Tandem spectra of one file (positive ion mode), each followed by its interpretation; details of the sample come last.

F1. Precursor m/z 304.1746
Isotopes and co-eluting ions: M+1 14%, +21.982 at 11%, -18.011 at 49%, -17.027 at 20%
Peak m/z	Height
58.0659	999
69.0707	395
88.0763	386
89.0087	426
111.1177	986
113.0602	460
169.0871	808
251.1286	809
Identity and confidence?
Assigned ions: 251.1286 C14H19O4+, 111.1177 C8H15+, 58.0659 C3H8N+. Ion formula probably C14H26NO6+. It comes off at 7.6 min. Energy setting: 30.

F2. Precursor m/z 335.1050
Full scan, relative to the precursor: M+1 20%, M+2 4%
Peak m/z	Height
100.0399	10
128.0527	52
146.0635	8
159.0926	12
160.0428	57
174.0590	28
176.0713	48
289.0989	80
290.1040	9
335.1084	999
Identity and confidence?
Fragments: 176.0713 C10H10NO2+, 174.0590 C7H12NO2S+, 160.0428 C6H10NO2S+, 128.0527 C6H10NS+. C16H18N2O4S, seen as [M+H]+. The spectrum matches Penicillin G, CC1(C)SC2C(NC(=O)Cc3ccccc3)C(=O)N2C1C(=O)O (MSI level 2). It comes off at 7.8 min. Energy setting: 30.

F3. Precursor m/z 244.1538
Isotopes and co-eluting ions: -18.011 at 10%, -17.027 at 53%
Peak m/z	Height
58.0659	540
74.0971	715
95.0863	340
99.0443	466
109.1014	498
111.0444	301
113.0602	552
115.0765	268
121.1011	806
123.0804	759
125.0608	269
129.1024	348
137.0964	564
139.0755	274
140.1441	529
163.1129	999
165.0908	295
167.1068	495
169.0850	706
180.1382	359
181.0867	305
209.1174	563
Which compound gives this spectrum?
Peaks explained: 209.1174 C12H17O3+, 163.1129 C11H15O+, 137.0964 C9H13O+, 123.0804 C8H11O+, 121.1011 C9H13+, 113.0602 C6H9O2+. Composition C12H22NO4+; not identified further. It comes off at 7.9 min. Energy setting: 30.

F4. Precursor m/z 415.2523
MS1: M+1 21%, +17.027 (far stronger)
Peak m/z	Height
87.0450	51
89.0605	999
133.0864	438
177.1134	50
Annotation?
Peaks explained: 133.0864 C6H13O3+, 89.0605 C4H9O2+. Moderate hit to Nonaethylene glycol, OCCOCCOCCOCCOCCOCCOCCOCCOCCO; C18H38O10 as [M+H]+. The formula is firmer than the structure. Class: Organic oxygen compounds / Organooxygen compounds. It comes off at 7.9 min. Energy setting: 30.

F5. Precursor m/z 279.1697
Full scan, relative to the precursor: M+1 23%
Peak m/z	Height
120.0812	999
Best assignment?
C15H22N2O3, seen as [M+H]+. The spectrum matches H-Phe-Leu-OH, c1cccc(CC(N)C(=O)NC(CC(C)C)C(=O)O)c1 (MSI level 2). The isomer Phenylalanylisoleucine (CCC(C)C(NC(=O)C(N)Cc1ccccc1)C(=O)O) fits about as well. Class: Carboxylic acids and derivatives. It comes off at 8.0 min. Energy setting: 30.

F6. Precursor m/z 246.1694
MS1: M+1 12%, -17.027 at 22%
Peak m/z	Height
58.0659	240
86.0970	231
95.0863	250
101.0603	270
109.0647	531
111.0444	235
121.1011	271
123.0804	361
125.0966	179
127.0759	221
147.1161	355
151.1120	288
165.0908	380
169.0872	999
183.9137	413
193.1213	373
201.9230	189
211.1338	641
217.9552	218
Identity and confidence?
Peaks explained: 211.1338 C12H19O3+, 169.0872 C9H13O3+, 165.0908 C10H13O2+, 109.0647 C7H9O+. Composition C12H24NO4+; not identified further. It comes off at 8.0 min. Energy setting: 30.

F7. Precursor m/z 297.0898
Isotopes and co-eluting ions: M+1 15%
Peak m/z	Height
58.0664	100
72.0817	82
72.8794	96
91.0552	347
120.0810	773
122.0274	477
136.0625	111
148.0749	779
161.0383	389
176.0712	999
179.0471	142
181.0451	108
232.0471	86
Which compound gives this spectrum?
Main product ions: 176.0712 C10H10NO2+, 120.0810 C8H10N+. Ion C13H17N2O4S+, likely [M+H]+ of C13H16N2O4S; structure open. Class: Carboxylic acids and derivatives. It comes off at 8.0 min. Energy setting: 30.
Structure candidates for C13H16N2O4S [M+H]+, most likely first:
O=C(Cc1ccccc1)NCC(=O)NC(CS)C(=O)O (in silico) 0.22
none of these 0.78

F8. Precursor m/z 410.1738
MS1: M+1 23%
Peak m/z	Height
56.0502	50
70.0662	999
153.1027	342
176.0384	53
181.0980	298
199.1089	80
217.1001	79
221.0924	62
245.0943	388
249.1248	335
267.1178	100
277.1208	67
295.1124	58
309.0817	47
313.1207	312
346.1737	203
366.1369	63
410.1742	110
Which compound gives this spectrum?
Assigned ions: 249.1248 C13H17N2O3+, 181.0980 C9H13N2O2+, 153.1027 C8H13N2O+, 70.0662 C4H8N+. Ion C19H28N3O5S+, likely [M+H]+ of C19H27N3O5S; structure open. Class: Polypeptides. It comes off at 8.1 min. Energy setting: 30.
Structure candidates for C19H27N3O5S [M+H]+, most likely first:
CS(=O)CCC(NC(=O)C1CCCN1)C(=O)NC(Cc1ccccc1)C(=O)O (in silico) 0.22
none of these 0.78

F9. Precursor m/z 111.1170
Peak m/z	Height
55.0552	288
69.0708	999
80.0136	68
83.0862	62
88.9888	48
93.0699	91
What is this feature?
Peaks explained: 69.0708 C5H9+, 55.0552 C4H7+. Composition C8H15+; not identified further. It comes off at 8.1 min. Energy setting: 30.

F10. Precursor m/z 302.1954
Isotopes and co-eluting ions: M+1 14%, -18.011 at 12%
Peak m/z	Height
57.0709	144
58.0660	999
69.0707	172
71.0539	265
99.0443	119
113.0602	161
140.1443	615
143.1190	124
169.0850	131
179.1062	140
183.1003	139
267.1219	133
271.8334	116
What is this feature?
Fragment formulas: 140.1443 C9H18N+, 113.0602 C6H9O2+, 69.0707 C5H9+, 58.0660 C3H8N+. Composition C15H28NO5+; not identified further. It comes off at 8.2 min. Energy setting: 30.
Structure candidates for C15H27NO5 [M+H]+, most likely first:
CC1(C)CC(OC(=O)CCC(=O)OCCO)CC(C)(C)N1 0.11
2-(2,2,6,6-tetramethylpiperidin-4-yl)oxyhexanedioic acid, CC1(C)CC(OC(CCCC(=O)O)C(=O)O)CC(C)(C)N1 0.06
none of these 0.83

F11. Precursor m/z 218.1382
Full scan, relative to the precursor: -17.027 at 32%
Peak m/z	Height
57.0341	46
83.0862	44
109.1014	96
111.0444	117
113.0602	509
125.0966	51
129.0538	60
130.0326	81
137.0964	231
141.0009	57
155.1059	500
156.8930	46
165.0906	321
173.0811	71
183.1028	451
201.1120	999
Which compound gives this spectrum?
Fragment formulas: 201.1120 C10H17O4+, 113.0602 C6H9O2+. Ion C10H20NO4+, likely [M+NH4]+ of C10H16O4; structure open. It comes off at 8.2 min. Energy setting: 30.

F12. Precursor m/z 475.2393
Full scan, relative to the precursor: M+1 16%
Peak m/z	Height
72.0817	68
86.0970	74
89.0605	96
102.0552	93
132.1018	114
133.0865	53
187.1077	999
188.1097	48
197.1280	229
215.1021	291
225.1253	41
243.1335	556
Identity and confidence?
Ion C20H35N4O9+, likely [M+H]+ of C20H34N4O9; structure open. Class: Polypeptides. It comes off at 8.2 min. Energy setting: 30.
Structure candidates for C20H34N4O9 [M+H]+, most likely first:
CC(C)CC(NC(=O)C(CCC(=O)O)NC(=O)C(NC(=O)C(N)CC(=O)O)C(C)C)C(=O)O (in silico) 0.13
CCC(C)C(NC(=O)C(CCC(=O)O)NC(=O)C(NC(=O)C(N)CC(=O)O)C(C)C)C(=O)O (in silico) 0.03
none of these 0.84

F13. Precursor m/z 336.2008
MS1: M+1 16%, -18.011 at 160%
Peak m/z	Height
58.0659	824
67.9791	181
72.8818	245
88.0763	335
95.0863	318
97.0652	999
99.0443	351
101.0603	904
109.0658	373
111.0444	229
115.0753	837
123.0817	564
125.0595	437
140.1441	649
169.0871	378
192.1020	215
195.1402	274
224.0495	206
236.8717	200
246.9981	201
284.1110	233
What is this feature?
Fragment formulas: 169.0871 C9H13O3+, 125.0595 C7H9O2+, 123.0817 C8H11O+, 115.0753 C6H11O2+, 101.0603 C5H9O2+, 97.0652 C6H9O+. Composition C15H30NO7+; not identified further. It comes off at 8.2 min. Energy setting: 30.

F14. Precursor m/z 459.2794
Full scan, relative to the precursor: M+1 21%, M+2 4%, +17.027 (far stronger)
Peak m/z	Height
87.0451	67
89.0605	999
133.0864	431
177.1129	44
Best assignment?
Peaks explained: 177.1129 C8H17O4+, 133.0864 C6H13O3+, 89.0605 C4H9O2+, 87.0451 C4H7O2+. Best structure, with high confidence: decaethylene glycol, OCCOCCOCCOCCOCCOCCOCCOCCOCCOCCO (C20H42O11, [M+H]+). Class: Organooxygen compounds. It comes off at 8.3 min. Energy setting: 30.
Structure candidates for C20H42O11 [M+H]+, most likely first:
decaethylene glycol, OCCOCCOCCOCCOCCOCCOCCOCCOCCOCCO 0.91
none of these 0.09

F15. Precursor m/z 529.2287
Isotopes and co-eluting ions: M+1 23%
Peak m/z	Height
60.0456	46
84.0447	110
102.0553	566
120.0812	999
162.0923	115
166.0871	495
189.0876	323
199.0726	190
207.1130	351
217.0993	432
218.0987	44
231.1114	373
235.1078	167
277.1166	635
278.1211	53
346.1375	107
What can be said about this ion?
Assigned ions: 120.0812 C8H10N+, 102.0553 C4H8NO2+. Ion C26H33N4O8+, likely [M+H]+ of C26H32N4O8; structure open. Class: Polypeptides. It comes off at 8.3 min. Energy setting: 30.
Structure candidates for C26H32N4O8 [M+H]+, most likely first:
NC(Cc1ccccc1)C(=O)NC(CO)C(=O)NC(CCC(=O)O)C(=O)NC(Cc1ccccc1)C(=O)O (in silico) 0.07
NC(CCC(=O)O)C(=O)NC(Cc1ccccc1)C(=O)NC(CO)C(=O)NC(Cc1ccccc1)C(=O)O (in silico) 0.04
NC(Cc1ccccc1)C(=O)NC(CCC(=O)O)C(=O)NC(CO)C(=O)NC(Cc1ccccc1)C(=O)O (in silico) 0.03
none of these 0.86

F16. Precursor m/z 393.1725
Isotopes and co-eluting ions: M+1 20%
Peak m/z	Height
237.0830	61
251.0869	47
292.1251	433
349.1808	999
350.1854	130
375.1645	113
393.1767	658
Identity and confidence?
Main product ions: 375.1645 C19H21F2N4O2+, 292.1251 C18H15FN3+. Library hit: Sparfloxacin; C19H22F2N4O3; [M+H]+; CC1CN(c2c(F)c(N)c3c(=O)c(C(=O)O)cn(C4CC4)c3c2F)CC(C)N1. It comes off at 8.4 min. Energy setting: 30.

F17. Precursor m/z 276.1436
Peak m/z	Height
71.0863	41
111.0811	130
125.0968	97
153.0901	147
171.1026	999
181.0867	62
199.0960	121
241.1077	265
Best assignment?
Peaks explained: 241.1077 C12H17O5+, 181.0867 C10H13O3+, 171.1026 C9H15O3+, 125.0968 C8H13O+, 111.0811 C7H11O+, 71.0863 C5H11+. Ion C12H22NO6+, likely [M+NH4]+ of C12H18O6; structure open. It comes off at 8.4 min. Energy setting: 30.

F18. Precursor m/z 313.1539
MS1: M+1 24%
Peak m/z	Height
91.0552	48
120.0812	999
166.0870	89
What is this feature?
Peaks explained: 166.0870 C9H12NO2+, 120.0812 C8H10N+. [M+H]+ of C18H20N2O3: Phe-Phe, NC(Cc1ccccc1)C(=O)NC(Cc1ccccc1)C(=O)O, or an isomer much like it. Class: Carboxylic acids and derivatives. It comes off at 8.4 min. Energy setting: 30.
Structure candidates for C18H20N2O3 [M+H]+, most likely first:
Phe-Phe, NC(Cc1ccccc1)C(=O)NC(Cc1ccccc1)C(=O)O 0.94
none of these 0.06

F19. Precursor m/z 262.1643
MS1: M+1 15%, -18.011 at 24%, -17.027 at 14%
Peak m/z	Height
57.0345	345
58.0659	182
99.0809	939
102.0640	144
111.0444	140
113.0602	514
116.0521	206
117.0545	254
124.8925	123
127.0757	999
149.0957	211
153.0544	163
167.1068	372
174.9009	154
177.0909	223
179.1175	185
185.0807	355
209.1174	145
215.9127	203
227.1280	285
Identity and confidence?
Assigned ions: 185.0807 C9H13O4+, 167.1068 C10H15O2+, 127.0757 C7H11O2+, 113.0602 C6H9O2+, 99.0809 C6H11O+, 57.0345 C3H5O+. Ion C12H24NO5+, likely [M+NH4]+ of C12H20O5; structure open. It comes off at 8.4 min. Energy setting: 30.

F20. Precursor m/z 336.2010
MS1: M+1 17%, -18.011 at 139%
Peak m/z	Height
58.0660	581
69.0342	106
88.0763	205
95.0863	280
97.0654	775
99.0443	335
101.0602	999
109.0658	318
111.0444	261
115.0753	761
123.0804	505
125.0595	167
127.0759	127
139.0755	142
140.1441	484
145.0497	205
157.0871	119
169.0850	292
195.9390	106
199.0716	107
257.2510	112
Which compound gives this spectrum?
Main product ions: 101.0602 C5H9O2+, 97.0654 C6H9O+. Composition C15H30NO7+; not identified further. It comes off at 8.6 min. Energy setting: 30.

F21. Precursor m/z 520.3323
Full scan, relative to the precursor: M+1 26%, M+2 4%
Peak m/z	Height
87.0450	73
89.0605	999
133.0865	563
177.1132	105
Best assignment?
Fragment formulas: 177.1132 C8H17O4+, 133.0865 C6H13O3+, 89.0605 C4H9O2+. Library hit: undecaethylene glycol; C22H46O12; [M+NH4]+; OCCOCCOCCOCCOCCOCCOCCOCCOCCOCCOCCO. It comes off at 8.6 min. Energy setting: 30.

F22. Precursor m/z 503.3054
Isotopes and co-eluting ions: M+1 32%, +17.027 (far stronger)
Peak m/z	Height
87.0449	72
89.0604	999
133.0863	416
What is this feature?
Peaks explained: 133.0863 C6H13O3+, 89.0604 C4H9O2+, 87.0449 C4H7O2+. [M+H]+, C22H46O12, OCCOCCOCCOCCOCCOCCOCCOCCOCCOCCOCCO, undecaethylene glycol [level 2] Stereochemistry is not determined. It comes off at 8.7 min. Energy setting: 30.

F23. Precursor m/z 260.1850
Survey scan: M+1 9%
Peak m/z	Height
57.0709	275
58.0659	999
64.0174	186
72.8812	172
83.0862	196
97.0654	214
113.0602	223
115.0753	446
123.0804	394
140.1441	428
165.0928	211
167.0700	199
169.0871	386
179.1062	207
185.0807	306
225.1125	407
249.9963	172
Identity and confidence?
Main product ions: 123.0804 C8H11O+, 115.0753 C6H11O2+. Composition C13H26NO4+; not identified further. It comes off at 8.7 min. Energy setting: 30.

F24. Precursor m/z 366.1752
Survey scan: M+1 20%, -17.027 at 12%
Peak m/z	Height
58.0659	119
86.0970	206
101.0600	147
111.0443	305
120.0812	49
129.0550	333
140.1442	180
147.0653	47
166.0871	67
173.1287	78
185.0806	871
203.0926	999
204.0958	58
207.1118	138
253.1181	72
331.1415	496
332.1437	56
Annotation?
Fragments: 203.0926 C9H15O5+, 185.0806 C9H13O4+, 166.0871 C9H12NO2+, 129.0550 C6H9O3+, 111.0443 C6H7O2+, 101.0600 C5H9O2+. Composition C15H28NO9+; not identified further. It comes off at 8.8 min. Energy setting: 30.

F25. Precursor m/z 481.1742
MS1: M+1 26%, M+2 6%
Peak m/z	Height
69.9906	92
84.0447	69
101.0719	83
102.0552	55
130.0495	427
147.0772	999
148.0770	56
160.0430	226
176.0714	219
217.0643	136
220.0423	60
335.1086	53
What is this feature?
Main product ions: 176.0714 C10H10NO2+, 160.0430 C6H10NO2S+, 147.0772 C5H11N2O3+, 130.0495 C5H8NO3+. Ion C21H29N4O7S+, likely [M+H]+ of C21H28N4O7S; structure open. Class: Carboxylic acids and derivatives. It comes off at 8.8 min. Energy setting: 30.
Structure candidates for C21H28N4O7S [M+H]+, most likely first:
CC1(C)SC(C(NC(=O)Cc2ccccc2)C(=O)NC(CCC(N)=O)C(=O)O)NC1C(=O)O (in silico) 0.19
none of these 0.81

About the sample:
Source: Homo sapiens
Acquired on: Agilent 6545 QTOF
Material: breast cancer cells
Strain: MDA-MB-231
Genotype: KDM2B knockdown (shKDM2B)
Extract: 80% methanol
Sample: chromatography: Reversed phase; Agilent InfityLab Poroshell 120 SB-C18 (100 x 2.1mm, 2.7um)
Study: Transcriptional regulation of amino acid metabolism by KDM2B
